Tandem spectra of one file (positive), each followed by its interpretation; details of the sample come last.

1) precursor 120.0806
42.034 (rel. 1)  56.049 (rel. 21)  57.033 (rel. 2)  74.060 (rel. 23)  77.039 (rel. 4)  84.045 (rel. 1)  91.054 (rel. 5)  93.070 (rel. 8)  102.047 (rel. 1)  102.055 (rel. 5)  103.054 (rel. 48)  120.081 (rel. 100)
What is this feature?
Ion formula C8H10N+; adduct and structure open. Estimated probability 1.00. Retention time: 2.5 min. Energy setting: 50.
Peak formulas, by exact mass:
m/z 56.049 C3H6N+ (loss of C5H4)
m/z 77.039 C6H5+ (loss of C2H5N)
m/z 91.054 C7H7+ (loss of CH3N)
m/z 93.070 C7H9+ (loss of HCN)
m/z 103.054 C8H7+ (loss of NH3)
m/z 120.081 precursor

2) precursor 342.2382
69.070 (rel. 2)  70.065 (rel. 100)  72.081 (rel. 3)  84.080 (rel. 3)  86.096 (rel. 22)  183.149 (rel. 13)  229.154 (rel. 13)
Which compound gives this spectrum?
[M+H]+, C17H31N3O4, NC(C(=O)N1CCCC1C(=O)NC(C(=O)O)C(C)CC)C(C)CC, diprotin A [level 2] Stereochemistry is not determined. Compound class: Organic acids and derivatives / Carboxylic acids and derivatives. Retention time: 2.5 min. Energy setting: 50.
Peak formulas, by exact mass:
m/z 69.070 C5H9+
m/z 70.065 C4H8N+
m/z 86.096 C5H12N+
m/z 183.149 C10H19N2O+ (loss of C7H13NO3)
m/z 229.154 C11H21N2O3+ (loss of C6H11NO)

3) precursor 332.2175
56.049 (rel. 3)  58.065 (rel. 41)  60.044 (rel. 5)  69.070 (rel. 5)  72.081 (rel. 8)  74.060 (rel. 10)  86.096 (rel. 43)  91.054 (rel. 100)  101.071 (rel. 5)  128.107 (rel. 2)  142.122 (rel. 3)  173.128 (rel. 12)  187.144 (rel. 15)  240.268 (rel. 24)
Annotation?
C15H30N3O5+; most likely C15H29N3O5 as [M+H]+. No structure assigned. Estimated probability 0.98. Retention time: 2.5 min. Energy setting: 50.
Chance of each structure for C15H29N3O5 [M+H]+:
Ile-Thr-Val, CCC(C)C(N)C(=O)NC(C(=O)NC(C(=O)O)C(C)C)C(C)O: 0.50
Leu-Thr-Val, CC(C)CC(N)C(=O)NC(C(=O)NC(C(=O)O)C(C)C)C(C)O: 0.08
not listed: 0.42
Peak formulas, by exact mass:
m/z 58.065 C3H8N+
m/z 60.044 C2H6NO+
m/z 69.070 C5H9+
m/z 72.081 C4H10N+
m/z 74.060 C3H8NO+
m/z 86.096 C5H12N+
m/z 91.054 C7H7+
m/z 101.071 C4H9N2O+
m/z 173.128 C8H17N2O2+ (loss of C7H13NO3)
m/z 187.144 C9H19N2O2+ (loss of C6H11NO3)

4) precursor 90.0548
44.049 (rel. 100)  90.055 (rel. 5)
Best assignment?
Ion formula C3H8NO2+; adduct and structure open. Estimated probability 1.00. Retention time: 2.5 min. Energy setting: 50.
Peak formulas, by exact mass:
m/z 44.049 C2H6N+ (loss of CH2O2)
m/z 90.055 precursor

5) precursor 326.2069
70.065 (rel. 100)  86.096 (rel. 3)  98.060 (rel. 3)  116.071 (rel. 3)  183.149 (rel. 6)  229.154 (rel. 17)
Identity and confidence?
Ion formula C16H28N3O4+; adduct and structure open. Estimated probability 1.00. Retention time: 2.5 min. Energy setting: 50.
Peak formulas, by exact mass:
m/z 70.065 C4H8N+
m/z 183.149 C10H19N2O+ (loss of C6H9NO3)
m/z 229.154 C11H21N2O3+ (loss of C5H7NO)

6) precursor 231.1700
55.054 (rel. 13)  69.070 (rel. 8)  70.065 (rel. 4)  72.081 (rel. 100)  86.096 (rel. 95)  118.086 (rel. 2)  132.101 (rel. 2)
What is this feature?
[M+H]+ of ValylIsoleucine (C11H22N2O3); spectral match. C(=O)(O)C(NC(=O)C(N)C(C)C)C(C)CC Could also be Leucylvaline (CC(C)CC(N)C(=O)NC(C(=O)O)C(C)C). Compound class: Organic acids and derivatives / Carboxylic acids and derivatives. Retention time: 2.5 min. Energy setting: 50.
Peak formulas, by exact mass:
m/z 55.054 C4H7+ (loss of C7H16N2O3)
m/z 70.065 C4H8N+ (loss of C7H15NO3)
m/z 72.081 C4H10N+ (loss of C7H13NO3)
m/z 86.096 C5H12N+ (loss of C6H11NO3)
m/z 132.101 C6H14NO2+ (loss of C5H9NO)

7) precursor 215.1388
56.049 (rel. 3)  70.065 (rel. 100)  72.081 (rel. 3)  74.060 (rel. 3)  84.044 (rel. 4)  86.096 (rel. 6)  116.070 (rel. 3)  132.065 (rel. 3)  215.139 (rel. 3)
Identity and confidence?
C10H18N2O3, [M+H]+: H-Pro-Val-OH or an isomer (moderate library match). CC(C)C(NC(=O)C1CCCN1)C(=O)O. (Carboxylic acids and derivatives). Retention time: 2.5 min. Energy setting: 50.
Peak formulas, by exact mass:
m/z 70.065 C4H8N+ (loss of C6H11NO3)
m/z 72.081 C4H10N+ (loss of C6H9NO3)
m/z 74.060 C3H8NO+ (loss of C7H11NO2)
m/z 84.044 C4H6NO+ (loss of C6H13NO2)
m/z 86.096 C5H12N+ (loss of C5H7NO3)
m/z 116.070 C5H10NO2+ (loss of C5H9NO)
m/z 215.139 precursor

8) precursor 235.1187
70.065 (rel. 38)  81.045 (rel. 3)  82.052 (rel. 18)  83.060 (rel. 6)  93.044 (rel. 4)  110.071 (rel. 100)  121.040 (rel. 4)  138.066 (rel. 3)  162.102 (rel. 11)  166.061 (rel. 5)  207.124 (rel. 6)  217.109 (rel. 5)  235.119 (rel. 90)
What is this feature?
Level 2: Cyclo(his-pro) | C11H14N4O2 | [M+H]+ | O=C1NC(Cc2cnc[nH]2)C(=O)N2CCCC12. Class: Carboxylic acids and derivatives. Retention time: 2.5 min. Energy setting: 50.
Peak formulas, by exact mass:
m/z 70.065 C4H8N+ (loss of C7H7N3O2)
m/z 81.045 C4H5N2+ (loss of C7H10N2O2)
m/z 83.060 C4H7N2+ (loss of C7H8N2O2)
m/z 93.044 C5H5N2+ (loss of C6H10N2O2)
m/z 110.071 C5H8N3+ (loss of C6H7NO2)
m/z 121.040 C6H5N2O+ (loss of C5H10N2O)
m/z 138.066 C6H8N3O+ (loss of C5H7NO)
m/z 162.102 C9H12N3+ (loss of C2H3NO2)
m/z 166.061 C7H8N3O2+ (loss of C4H7N)
m/z 207.124 C10H15N4O+ (loss of CO)
m/z 217.109 C11H13N4O+ (loss of H2O)
m/z 235.119 precursor

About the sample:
Organism: Escherichia coli
Mass spectrometer: Thermo Orbitrap Exploris 240
This injection: strain: clinical isolate; material: culture supernatant; dose: 4x MIC; time: 2 h
Data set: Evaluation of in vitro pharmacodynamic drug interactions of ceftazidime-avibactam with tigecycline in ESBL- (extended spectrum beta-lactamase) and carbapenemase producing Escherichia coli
